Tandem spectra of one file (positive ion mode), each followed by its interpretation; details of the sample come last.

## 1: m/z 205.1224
# low [≤ 8 %]
133.1011 [C10H13+]
# mid [8–33 %]
55.0185 [C3H3O+], 93.0703 [C7H9+], 105.0702 [C8H9+], 107.0858 [C8H11+], 117.0701 [C9H9+], 119.0857 [C9H11+], 121.1015 [C9H13+], 131.0856 [C10H11+], 135.0806 [C9H11O+], 135.1170 [C10H15+], 145.0650 [C10H9O+], 149.0963 [C10H13O+], 159.1169 [C12H15+], 161.0963 [C11H13O+], 163.1116 [C11H15O+], 177.0912 [C11H13O2+], 187.1116 [C13H15O+]
# high [> 33 %]
145.1012 [C11H13+], 149.1326 [C11H17+], 177.1274 [C12H17O+], 205.1222 [C13H17O2+ precursor]
Interpretation: Composition C13H17O2+; not identified further. (p = 1.00). Elutes at 8.5 min.

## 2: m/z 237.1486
# low [≤ 8 %]
57.0706 [C4H9+], 83.0860 [C6H11+], 95.0861 [C7H11+], 107.0858 [C8H11+], 109.0651 [C7H9O+], 121.1016 [C9H13+], 135.0801 [C9H11O+], 149.0962 [C10H13O+], 155.0704 [C8H11O3+], 159.1171 [C12H15+], 177.0913 [C11H13O2+], 219.1373
# mid [8–33 %]
69.0705 [C5H9+], 85.0290 [C4H5O2+], 125.1328 [C9H17+], 137.0600 [C8H9O2+], 177.1275 [C12H17O+], 237.1475 [C14H21O3+ precursor]
# high [> 33 %]
113.0237 [C5H5O3+]
Interpretation: Composition C14H21O3+; not identified further. (p = 1.00). Elutes at 8.7 min.

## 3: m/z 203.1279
# mid [8–33 %]
83.0860 [C6H11+], 91.0546 [C7H7+], 105.0704 [C8H9+], 119.0858 [C9H11+], 129.0704, 131.0859 [C10H11+], 133.1014, 135.0808 [C9H11O+], 147.0799, 147.1172, 159.1172, 161.1330, 175.0753, 185.0963
# high [> 33 %]
55.0550 [C4H7+], 97.1016 [C7H13+], 107.0859 [C8H11+], 125.0963 [C8H13O+], 143.0857, 157.1013, 161.0962, 175.1118
Interpretation: C10H19O4+; most likely C10H18O4 as [M+H]+. No structure assigned. (p = 0.96). Elutes at 8.6 min.
Ranked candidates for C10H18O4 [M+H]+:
- COC(=O)CCCCCCCC(=O)O: 9%
- Sebacic acid, O=C(O)CCCCCCCCC(=O)O: 9%
- none of these: 82%

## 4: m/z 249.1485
# mid [8–33 %]
93.0703 [C7H9+], 105.0702 [C8H9+], 129.0702 [C10H9+], 131.0856 [C10H11+], 133.0653 [C9H9O+], 133.1014 [C10H13+], 143.0858 [C11H11+], 147.0806 [C10H11O+], 147.1167 [C11H15+], 157.1007 [C12H13+], 161.1325 [C12H17+], 191.1433 [C13H19O+], 217.0873, 249.1494 [C15H21O3+ precursor]
# high [> 33 %]
119.0857 [C9H11+], 161.0963 [C11H13O+], 171.1170 [C13H15+], 175.0756 [C11H11O2+], 175.1116 [C12H15O+], 189.0912 [C12H13O2+], 189.1274 [C13H17O+], 217.1226 [C14H17O2+]
Interpretation: Composition C15H21O3+; not identified further. (p = 1.00). Elutes at 8.5 min.

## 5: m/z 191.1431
# low [≤ 8 %]
91.0547 [C7H7+], 93.0702 [C7H9+], 105.0704 [C8H9+], 107.0858 [C8H11+], 116.9667, 119.0857 [C9H11+], 121.1013 [C9H13+], 133.1010 [C10H13+], 149.0963 [C10H13O+], 159.0802, 163.0756, 163.1116 [C11H15O+], 173.1326 [C13H17+]
# mid [8–33 %]
81.0705 [C6H9+], 121.0649 [C8H9O+], 131.0857 [C10H11+], 135.0806 [C9H11O+], 139.9822, 145.1012 [C11H13+], 167.9773, 173.0963
# high [> 33 %]
191.1430 [C13H19O+ precursor]
Interpretation: Composition C13H19O+; not identified further. (p = 0.99). Elutes at 8.5 min.

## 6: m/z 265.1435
# mid [8–33 %]
95.0861 [C7H11+], 107.0857 [C8H11+], 119.0858 [C9H11+], 131.0858 [C10H11+], 135.0806 [C9H11O+], 145.1012 [C11H13+], 147.0808 [C10H11O+], 159.0809 [C11H11O+], 159.1171 [C12H15+], 163.0756 [C10H11O2+], 163.1117 [C11H15O+], 173.0962 [C12H13O+], 177.0913 [C11H13O2+], 177.1275 [C12H17O+], 187.1120 [C13H15O+], 191.1062 [C12H15O2+], 205.0859 [C12H13O3+], 215.1074 [C14H15O2+], 233.1173 [C14H17O3+]
# high [> 33 %]
81.0704 [C6H9+], 137.1326 [C10H17+], 205.1223 [C13H17O2+]
Interpretation: Composition C15H21O4+; not identified further. (p = 1.00). Elutes at 8.8 min.

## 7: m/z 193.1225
# low [≤ 8 %]
91.0547 [C7H7+], 93.0704 [C7H9+], 109.0649 [C7H9O+], 123.0805 [C8H11O+], 137.0598 [C8H9O2+], 147.0804 [C10H11O+], 149.0962 [C10H13O+], 151.0757 [C9H11O2+], 161.0960 [C11H13O+], 165.0911 [C10H13O2+], 175.1120 [C12H15O+]
# mid [8–33 %]
105.0703 [C8H9+], 107.0860 [C8H11+], 119.0857 [C9H11+], 133.0651 [C9H9O+], 133.1013 [C10H13+], 136.0885 [C9H12O+•], 137.0962 [C9H13O+], 147.1167 [C11H15+], 161.0599
# high [> 33 %]
151.1118 [C10H15O+], 193.1219 [C12H17O2+ precursor]
Interpretation: Composition C12H17O2+; not identified further. (p = 1.00). Elutes at 8.6 min.

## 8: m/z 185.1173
# low [≤ 8 %]
83.0497 [C5H7O+], 111.0807 [C7H11O+], 116.9722, 117.9801, 129.0703, 135.0803 [C9H11O+], 142.0779, 143.0853, 170.1091
# mid [8–33 %]
55.0185 [C3H3O+], 67.0549 [C5H7+], 69.0340 [C4H5O+], 69.0705 [C5H9+], 79.0548 [C6H7+], 81.0704 [C6H9+], 93.0704 [C7H9+], 157.1010
# high [> 33 %]
55.0549 [C4H7+], 83.0861 [C6H11+], 97.1016 [C7H13+], 107.0858 [C8H11+], 125.0963 [C8H13O+]
Interpretation: Composition C10H17O3+; not identified further. (p = 1.00). Elutes at 8.6 min.
Ranked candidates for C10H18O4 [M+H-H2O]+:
- COC(=O)CCCCCCCC(=O)O: 22%
- Sebacic acid, O=C(O)CCCCCCCCC(=O)O: 4%
- none of these: 74%

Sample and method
Source given for the study: environmental samples
Instrument: Q Exactive HF
Preparation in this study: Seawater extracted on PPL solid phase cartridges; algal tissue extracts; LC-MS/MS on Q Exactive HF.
Setting: kelp forest site 1
Material: seawater dissolved organic matter
Water position: Mid_water
Extract: PPL solid phase extraction
Dataset: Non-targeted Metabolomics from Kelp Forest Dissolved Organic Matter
